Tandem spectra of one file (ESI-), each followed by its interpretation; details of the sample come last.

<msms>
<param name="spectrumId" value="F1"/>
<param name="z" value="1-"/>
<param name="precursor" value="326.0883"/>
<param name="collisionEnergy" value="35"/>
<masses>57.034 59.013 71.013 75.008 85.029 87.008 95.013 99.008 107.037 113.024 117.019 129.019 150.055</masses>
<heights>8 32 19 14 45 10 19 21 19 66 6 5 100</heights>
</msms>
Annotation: Acetaminophen glucuronide, C14H17NO8, [M-H]-, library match (level 2). SMILES CC(=O)Nc1ccc(OC2OC(C(=O)O)C(O)C(O)C2O)cc1 Stereochemistry is not determined. (Organic oxygen compounds / Organooxygen compounds). Eluted at 7.4 min.
Peak assignments: 57.034 C3H5O- | 59.013 C2H3O2- | 71.013 C3H3O2- | 75.008 C2H3O3- | 85.029 C4H5O2- | 87.008 C3H3O3- | 95.013 C5H3O2- | 99.008 C4H3O3- | 107.037 C6H5NO-• | 113.024 C5H5O3- | 117.019 C4H5O4- | 129.019 C5H5O4- (loss of C9H11NO4) | 150.055 C8H8NO2- (loss of C6H8O6)

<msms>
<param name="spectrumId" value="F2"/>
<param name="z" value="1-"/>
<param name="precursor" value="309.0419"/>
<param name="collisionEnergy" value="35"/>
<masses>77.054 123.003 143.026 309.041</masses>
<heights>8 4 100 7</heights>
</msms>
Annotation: No confident match or formula. Eluted at 7.6 min.

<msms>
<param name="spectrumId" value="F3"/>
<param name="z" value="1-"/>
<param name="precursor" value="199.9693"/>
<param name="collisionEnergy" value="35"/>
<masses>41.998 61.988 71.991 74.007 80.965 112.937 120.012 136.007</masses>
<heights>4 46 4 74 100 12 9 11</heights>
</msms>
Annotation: Tentative: Cysteine-S-sulfate (C3H7NO5S2, [M-H]-), NC(CSS(=O)(=O)O)C(=O)O, or a close isomer. Belongs to Organic acids and derivatives > Carboxylic acids and derivatives. Eluted at 7.7 min.
Peak assignments: 74.007 C2H4NS- (loss of CH2O5S) | 80.965 HO3S- (loss of C3H5NO2S) | 112.937 HO3S2- (loss of C3H5NO2) | 120.012 C3H6NO2S- (loss of SO3) | 136.007 C3H6NO3S- (loss of O2S)

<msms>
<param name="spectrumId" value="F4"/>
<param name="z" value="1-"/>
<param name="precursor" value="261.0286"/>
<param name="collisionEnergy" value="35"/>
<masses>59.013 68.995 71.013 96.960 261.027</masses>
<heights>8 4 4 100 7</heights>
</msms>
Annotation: C6H13O9S-; most likely C6H14O9S as [M-H]-. No structure assigned. Class: Organic sulfuric acids and derivatives. Eluted at 7.7 min.
Structure candidates for C6H14O9S [M-H]-, most likely first: O=S(=O)(O)OCC(O)C(O)C(O)C(O)CO (in silico), p=11% | none of these, p=89%
Peak assignments: 59.013 C2H3O2- | 71.013 C3H3O2- (loss of C3H10O7S) | 96.960 HO4S- (loss of C6H12O5) | 261.027 C6H13O9S- (precursor)

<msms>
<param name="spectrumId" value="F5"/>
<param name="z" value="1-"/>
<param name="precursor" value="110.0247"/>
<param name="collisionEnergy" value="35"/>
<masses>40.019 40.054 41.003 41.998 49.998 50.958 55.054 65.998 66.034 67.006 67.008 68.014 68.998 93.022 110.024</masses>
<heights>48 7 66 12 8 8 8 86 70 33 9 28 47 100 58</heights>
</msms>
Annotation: C5H4NO2-; most likely C5H5NO2 as [M-H]-. No structure assigned. Eluted at 7.7 min.
Structure candidates for C5H5NO2 [M-H]-, most likely first: N-pyran-4-ylidenehydroxylamine, ON=c1ccocc1, p=8% | 1-oxidopyridin-1-ium-3-ol, [O-][n+]1cccc(O)c1, p=8% | [O-][n+]1ccc(O)cc1 (in silico), p=7% | 2,4-dihydroxypyridine, O=c1cc(O)cc[nH]1, p=6% | 4-hydroxyiminocyclopent-2-en-1-one, O=C1C=CC(=NO)C1, p=4% | none of these, p=67%
Peak assignments: 40.019 C2H2N- (loss of C3H2O2) | 41.003 C2HO- (loss of C3H3NO) | 41.998 CNO- (loss of C4H4O) | 65.998 C3NO- (loss of C2H4O) | 66.034 C4H4N- (loss of CO2) | 67.006 C3HNO-• | 68.014 C3H2NO- (loss of C2H2O) | 68.998 C3HO2- (loss of C2H3N) | 93.022 C5H3NO-• | 110.024 C5H4NO2- (precursor)

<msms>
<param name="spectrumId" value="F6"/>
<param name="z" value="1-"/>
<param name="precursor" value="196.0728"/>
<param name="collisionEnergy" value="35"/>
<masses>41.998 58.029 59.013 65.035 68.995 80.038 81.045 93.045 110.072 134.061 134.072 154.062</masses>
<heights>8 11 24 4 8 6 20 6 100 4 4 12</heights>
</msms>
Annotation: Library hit: N-Acetylhistidine; C8H11N3O3; [M-H]-; [nH]1cncc1CC(N=C(C)O)C(=O)O. Isomers are not excluded. Compound class: Carboxylic acids and derivatives. Eluted at 7.9 min.
Peak assignments: 41.998 CNO- (loss of C7H10N2O2) | 58.029 C2H4NO- (loss of C6H6N2O2) | 59.013 C2H3O2- acetate or sugar cross-ring ion | 81.045 C4H5N2- from *Cc1cnc[nH]1 | 93.045 C5H5N2- (loss of C3H5NO3) | 110.072 C5H8N3- (loss of C3H2O3) | 134.072 C7H8N3- (loss of CH2O3) | 154.062 C6H8N3O2- (loss of C2H2O)

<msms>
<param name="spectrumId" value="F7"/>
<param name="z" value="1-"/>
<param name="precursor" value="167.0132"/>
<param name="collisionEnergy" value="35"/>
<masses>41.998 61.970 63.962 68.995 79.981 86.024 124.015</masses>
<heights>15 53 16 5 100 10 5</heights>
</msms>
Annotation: C3H7N2O4S-; most likely C3H8N2O4S as [M-H]-. No structure assigned. Eluted at 8.0 min.
Structure candidates for C3H8N2O4S [M-H]-, most likely first: 3-Sulfamoylalanine, NC(CS(N)(=O)=O)C(=O)O, p=18% | none of these, p=82%
Peak assignments: 41.998 CNO- (loss of C2H7NO3S) | 86.024 C3H4NO2- (loss of H3NO2S)

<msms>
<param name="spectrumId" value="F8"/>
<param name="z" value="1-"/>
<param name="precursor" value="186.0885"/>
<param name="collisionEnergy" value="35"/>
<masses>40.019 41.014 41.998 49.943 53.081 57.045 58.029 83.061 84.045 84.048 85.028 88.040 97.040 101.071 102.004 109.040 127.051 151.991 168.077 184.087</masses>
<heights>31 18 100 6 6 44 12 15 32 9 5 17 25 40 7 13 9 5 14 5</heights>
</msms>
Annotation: C7H12N3O3-; most likely C7H13N3O3 as [M-H]-. No structure assigned. Class: Carboxylic acids and derivatives. Eluted at 8.0 min.
Structure candidates for C7H13N3O3 [M-H]-, most likely first: 5-amino-2-(1-aminoethylideneamino)-5-oxopentanoic acid, CC(N)=NC(CCC(N)=O)C(=O)O, p=8% | CC(=N)NC(=O)CCC(N)C(=O)O (in silico), p=6% | CC(N)=NCC(=O)NC(C)C(=O)O (in silico), p=3% | none of these, p=83%
Peak assignments: 40.019 C2H2N- (loss of C5H10N2O3) | 41.998 CNO- (loss of C6H12N2O2) | 57.045 C2H5N2- (loss of C5H7NO3) | 58.029 C2H4NO- (loss of C5H8N2O2) | 83.061 C4H7N2- (loss of C3H5NO3) | 84.045 C4H6NO- (loss of C3H6N2O2) | 88.040 C3H6NO2- (loss of C4H6N2O) | 97.040 C4H5N2O- (loss of C3H7NO2) | 101.071 C4H9N2O- (loss of C3H3NO2) | 109.040 C5H5N2O- (loss of C2H7NO2) | 127.051 C5H7N2O2- (loss of C2H5NO) | 168.077 C7H10N3O2- (loss of H2O)

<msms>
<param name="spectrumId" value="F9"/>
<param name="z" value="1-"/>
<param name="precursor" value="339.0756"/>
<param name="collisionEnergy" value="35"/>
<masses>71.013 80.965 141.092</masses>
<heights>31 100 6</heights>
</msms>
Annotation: C12H19O9S-; most likely C12H20O9S as [M-H]-. No structure assigned. Class: Fatty Acyls. Eluted at 8.2 min.
Peak assignments: 71.013 C3H3O2- | 80.965 HO3S- | 141.092 C8H13O2- (loss of C4H6O7S)

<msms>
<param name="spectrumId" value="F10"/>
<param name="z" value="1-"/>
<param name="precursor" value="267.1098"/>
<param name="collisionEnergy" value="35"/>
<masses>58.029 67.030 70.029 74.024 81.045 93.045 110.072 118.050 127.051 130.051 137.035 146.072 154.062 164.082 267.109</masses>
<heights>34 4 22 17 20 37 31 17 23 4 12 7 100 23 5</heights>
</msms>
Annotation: Level 2: N-Acetyl-L-carnosine | C11H16N4O4 | [M-H]- | CC(=O)NCCC(=O)NC(Cc1cnc[nH]1)C(=O)O Regioisomers cannot be ruled out by MS2. Class: Organic acids and derivatives > Peptidomimetics. Eluted at 8.2 min.
Peak assignments: 58.029 C2H4NO- | 67.030 C3H3N2- | 70.029 C3H4NO- (loss of C8H11N3O3) | 81.045 C4H5N2- from *Cc1cnc[nH]1 | 93.045 C5H5N2- (loss of C6H10N2O4) | 110.072 C5H8N3- (loss of C6H7NO4) | 130.051 C5H8NO3- (loss of C6H7N3O) | 137.035 C6H5N2O2- from *C(Cc1cnc[nH]1)C(=O)O | 146.072 C8H8N3- (loss of C3H7NO4) | 154.062 C6H8N3O2- from *NC(Cc1cnc[nH]1)C(=O)O | 164.082 C8H10N3O- (loss of C3H5NO3) | 267.109 C11H15N4O4- (precursor)

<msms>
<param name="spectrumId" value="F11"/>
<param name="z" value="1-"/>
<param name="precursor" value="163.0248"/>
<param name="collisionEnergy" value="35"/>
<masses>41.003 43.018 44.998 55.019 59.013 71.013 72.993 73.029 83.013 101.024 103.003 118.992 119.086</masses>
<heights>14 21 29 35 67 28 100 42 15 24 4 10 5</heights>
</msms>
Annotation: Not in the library, but it fragments like 2,3,4,5-tetrahydroxy-6-oxohexanoic acid (O=CC(O)C(O)C(O)C(O)C(=O)O) offset by -30.0106 = -CH2O. Ion C5H7O6-, neutral C5H8O6. The link is tentative. Eluted at 8.2 min.
Peak assignments: 41.003 C2HO- (loss of C3H6O5) | 43.018 C2H3O- (loss of C3H4O5) | 44.998 CHO2- (loss of C4H6O4) | 55.019 C3H3O- (loss of C2H4O5) | 59.013 C2H3O2- (loss of C3H4O4) | 71.013 C3H3O2- (loss of C2H4O4) | 72.993 C2HO3- (loss of C3H6O3) | 73.029 C3H5O2- (loss of C2H2O4) | 83.013 C4H3O2- (loss of CH4O4) | 101.024 C4H5O3- (loss of CH2O3) | 103.003 C3H3O4- (loss of C2H4O2)

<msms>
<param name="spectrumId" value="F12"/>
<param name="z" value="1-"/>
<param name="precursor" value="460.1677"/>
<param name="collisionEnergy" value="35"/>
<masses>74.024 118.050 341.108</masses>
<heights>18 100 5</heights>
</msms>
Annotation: Tentative composition C16H30NO14-. Eluted at 8.3 min.
Peak assignments: 74.024 C2H4NO2- | 118.050 C4H8NO3- | 341.108 C12H21O11- (loss of C4H9NO3)

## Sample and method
Organism: Homo sapiens
Instrument: Thermo Orbitrap Fusion Lumos Tribrid
This injection: method: HILIC negative; clinical group: leukemia, short-term responder to CD19 CAR T therapy; material: bone marrow serum; treatment: CD19 CAR T cell therapy; time: day 28 after CAR T infusion; sample source: Bone marrow serum
Dataset: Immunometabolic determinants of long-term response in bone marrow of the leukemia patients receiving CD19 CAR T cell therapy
